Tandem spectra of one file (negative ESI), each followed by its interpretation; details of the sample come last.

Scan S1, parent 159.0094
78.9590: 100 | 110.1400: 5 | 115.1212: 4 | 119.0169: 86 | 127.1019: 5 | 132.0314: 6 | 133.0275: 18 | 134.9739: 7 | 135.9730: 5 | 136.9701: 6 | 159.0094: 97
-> No confident match or formula. Eluted at 7.7 min. Collision energy 30.

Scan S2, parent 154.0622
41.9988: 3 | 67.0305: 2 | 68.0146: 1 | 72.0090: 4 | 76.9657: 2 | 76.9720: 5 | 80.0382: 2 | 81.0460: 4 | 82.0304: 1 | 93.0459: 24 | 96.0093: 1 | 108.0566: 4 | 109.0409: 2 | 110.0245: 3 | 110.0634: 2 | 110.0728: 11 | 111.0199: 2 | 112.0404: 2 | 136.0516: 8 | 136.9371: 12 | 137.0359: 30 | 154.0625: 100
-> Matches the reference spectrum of histidine. Formula C6H9N3O2, ion [M-H]-, structure NC(Cc1cnc[nH]1)C(=O)O. Eluted at 8.5 min. Collision energy 30.

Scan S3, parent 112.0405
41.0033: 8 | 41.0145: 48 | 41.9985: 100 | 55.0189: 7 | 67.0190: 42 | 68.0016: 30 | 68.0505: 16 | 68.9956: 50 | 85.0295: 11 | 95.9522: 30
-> Composition C5H6NO2-; not identified further. Estimated probability 0.97. Eluted at 6.8 min. Collision energy 30.

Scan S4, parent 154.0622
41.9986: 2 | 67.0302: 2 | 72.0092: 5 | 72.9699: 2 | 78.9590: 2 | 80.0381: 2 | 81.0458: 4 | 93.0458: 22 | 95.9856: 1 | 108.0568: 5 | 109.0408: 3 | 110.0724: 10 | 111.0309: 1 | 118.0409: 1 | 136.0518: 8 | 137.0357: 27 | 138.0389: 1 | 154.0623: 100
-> Neutral formula C6H9N3O2 ([M-H]-); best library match histidine, SMILES NC(Cc1cnc[nH]1)C(=O)O. A positional isomer or stereoisomer could give the same spectrum. Eluted at 7.1 min. Collision energy 30.

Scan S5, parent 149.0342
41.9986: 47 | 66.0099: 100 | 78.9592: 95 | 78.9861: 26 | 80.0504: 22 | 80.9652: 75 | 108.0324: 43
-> Not annotated. Eluted at 9.5 min. Collision energy 30.

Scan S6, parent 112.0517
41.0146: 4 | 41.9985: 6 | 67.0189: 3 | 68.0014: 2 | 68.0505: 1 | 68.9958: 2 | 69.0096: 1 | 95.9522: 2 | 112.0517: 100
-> Likely formula C4H7N3O ([M-H]-, ion C4H6N3O-). Estimated probability 1.00. Eluted at 6.5 min. Collision energy 30.
Candidates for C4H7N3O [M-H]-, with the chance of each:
Creatinine, CN1CC(=O)NC1=N 0.14
2-amino-N-cyanopropanamide, CC(N)C(=O)NC#N 0.04
3-cyano-1,1-dimethylurea, CN(C)C(=O)NC#N 0.04
none of these 0.78

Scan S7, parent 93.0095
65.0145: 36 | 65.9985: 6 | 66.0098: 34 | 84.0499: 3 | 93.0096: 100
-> Fragment formulas: 65.9985 C3NO-, 65.0145 C3HN2-. Likely formula C4H2N2O ([M-H]-, ion C4HN2O-). Estimated probability 0.97. Eluted at 9.6 min. Collision energy 30.
Candidates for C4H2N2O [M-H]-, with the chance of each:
2-(hydroxymethylidene)propanedinitrile, N#CC(C#N)=CO 0.23
none of these 0.77

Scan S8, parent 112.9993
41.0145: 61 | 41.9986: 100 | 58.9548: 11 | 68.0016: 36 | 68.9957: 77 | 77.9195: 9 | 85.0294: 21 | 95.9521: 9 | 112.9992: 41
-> Likely formula C3H2N2O3 ([M-H]-, ion C3HN2O3-). Estimated probability 0.97. Eluted at 8.0 min. Collision energy 30.
Candidates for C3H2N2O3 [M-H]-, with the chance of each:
Parabanic acid, O=C1NC(=O)C(=O)N1 0.20
5-imino-1,3-oxazolidine-2,4-dione, N=C1OC(=O)NC1=O 0.05
none of these 0.75

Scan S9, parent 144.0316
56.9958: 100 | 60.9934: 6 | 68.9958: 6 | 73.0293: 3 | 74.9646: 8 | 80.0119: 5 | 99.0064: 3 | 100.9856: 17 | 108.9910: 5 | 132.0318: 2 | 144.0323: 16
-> No confident match or formula. Eluted at 7.6 min. Collision energy 30.

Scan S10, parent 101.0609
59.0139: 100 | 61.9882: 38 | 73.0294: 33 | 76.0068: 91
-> Composition C5H9O2-; not identified further. Estimated probability 0.98. Eluted at 9.1 min. Collision energy 30.

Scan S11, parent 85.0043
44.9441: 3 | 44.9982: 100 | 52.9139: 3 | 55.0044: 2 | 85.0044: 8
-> Composition C2HN2O2-; not identified further. Estimated probability 0.91. Eluted at 7.9 min. Collision energy 30.

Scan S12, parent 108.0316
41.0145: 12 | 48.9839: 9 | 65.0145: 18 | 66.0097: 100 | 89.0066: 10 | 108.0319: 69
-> Likely formula C3H3N5 ([M-H]-, ion C3H2N5-). Estimated probability 0.98. Eluted at 9.8 min. Collision energy 30.

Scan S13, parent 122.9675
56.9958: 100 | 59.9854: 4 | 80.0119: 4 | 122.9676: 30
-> Unassigned. Eluted at 7.7 min. Collision energy 30.

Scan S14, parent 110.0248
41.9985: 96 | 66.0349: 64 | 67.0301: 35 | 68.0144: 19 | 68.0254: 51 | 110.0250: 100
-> Likely formula C5H5NO2 ([M-H]-, ion C5H4NO2-). Estimated probability 0.93. Eluted at 8.0 min. Collision energy 30.
Candidates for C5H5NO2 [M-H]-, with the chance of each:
Pyrrole-2-carboxylic acid, O=C(O)c1ccc[nH]1 0.11
Pyrrole-3-carboxylic acid, O=C(O)c1cc[nH]c1 0.08
none of these 0.81

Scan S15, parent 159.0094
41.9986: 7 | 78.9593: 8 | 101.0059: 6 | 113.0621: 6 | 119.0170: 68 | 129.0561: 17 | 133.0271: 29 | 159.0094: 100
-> Not annotated. Eluted at 8.4 min. Collision energy 30.

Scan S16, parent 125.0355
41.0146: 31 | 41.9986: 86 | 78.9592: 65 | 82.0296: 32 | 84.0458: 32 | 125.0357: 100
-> Composition C5H5N2O2-; not identified further. Estimated probability 0.91. Eluted at 6.9 min. Collision energy 30.

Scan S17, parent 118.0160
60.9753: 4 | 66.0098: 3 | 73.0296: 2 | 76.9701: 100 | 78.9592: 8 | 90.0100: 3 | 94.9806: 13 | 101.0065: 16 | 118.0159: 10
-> Unassigned. Eluted at 7.8 min. Collision energy 30.

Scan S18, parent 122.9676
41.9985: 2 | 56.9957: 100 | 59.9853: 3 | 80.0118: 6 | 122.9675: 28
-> Not annotated. Eluted at 7.6 min. Collision energy 30.

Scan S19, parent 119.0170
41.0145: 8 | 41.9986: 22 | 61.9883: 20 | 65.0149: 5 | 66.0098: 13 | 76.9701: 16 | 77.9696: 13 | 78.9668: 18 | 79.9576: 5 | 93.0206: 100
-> No annotation. Eluted at 9.8 min. Collision energy 30.

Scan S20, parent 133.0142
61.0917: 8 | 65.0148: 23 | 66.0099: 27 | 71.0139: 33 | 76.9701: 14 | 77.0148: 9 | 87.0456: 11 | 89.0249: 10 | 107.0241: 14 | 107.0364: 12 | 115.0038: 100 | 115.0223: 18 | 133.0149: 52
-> Composition C4H5O5-; not identified further. Estimated probability 1.00. Eluted at 8.1 min. Collision energy 30.

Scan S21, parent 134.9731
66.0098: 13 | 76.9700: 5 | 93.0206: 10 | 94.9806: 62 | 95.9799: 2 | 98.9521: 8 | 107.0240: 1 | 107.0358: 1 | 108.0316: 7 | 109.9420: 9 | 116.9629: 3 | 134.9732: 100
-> Unknown. Eluted at 7.9 min. Collision energy 30.

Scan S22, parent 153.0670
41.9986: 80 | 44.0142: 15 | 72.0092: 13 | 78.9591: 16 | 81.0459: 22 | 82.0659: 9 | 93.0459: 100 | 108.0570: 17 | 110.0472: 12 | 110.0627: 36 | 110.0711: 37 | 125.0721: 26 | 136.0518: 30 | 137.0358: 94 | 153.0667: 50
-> Composition C7H9N2O2-; not identified further. Estimated probability 1.00. Eluted at 7.3 min. Collision energy 30.

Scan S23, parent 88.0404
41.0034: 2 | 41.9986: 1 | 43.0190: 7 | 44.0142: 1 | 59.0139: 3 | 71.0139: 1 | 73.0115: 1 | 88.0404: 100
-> Unknown. Eluted at 7.1 min. Collision energy 30.

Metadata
Mass spectrometer: Thermo Orbitrap Exploris 120
Preparation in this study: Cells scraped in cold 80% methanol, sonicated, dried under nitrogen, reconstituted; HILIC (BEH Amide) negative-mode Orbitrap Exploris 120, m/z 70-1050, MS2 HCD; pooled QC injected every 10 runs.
Run details: run type: pooled QC; chromatography: HILIC; ACQUITY UPLC BEH Amide (150 x 2.1 mm, 1.7 μm); material: Tumor cells
Study: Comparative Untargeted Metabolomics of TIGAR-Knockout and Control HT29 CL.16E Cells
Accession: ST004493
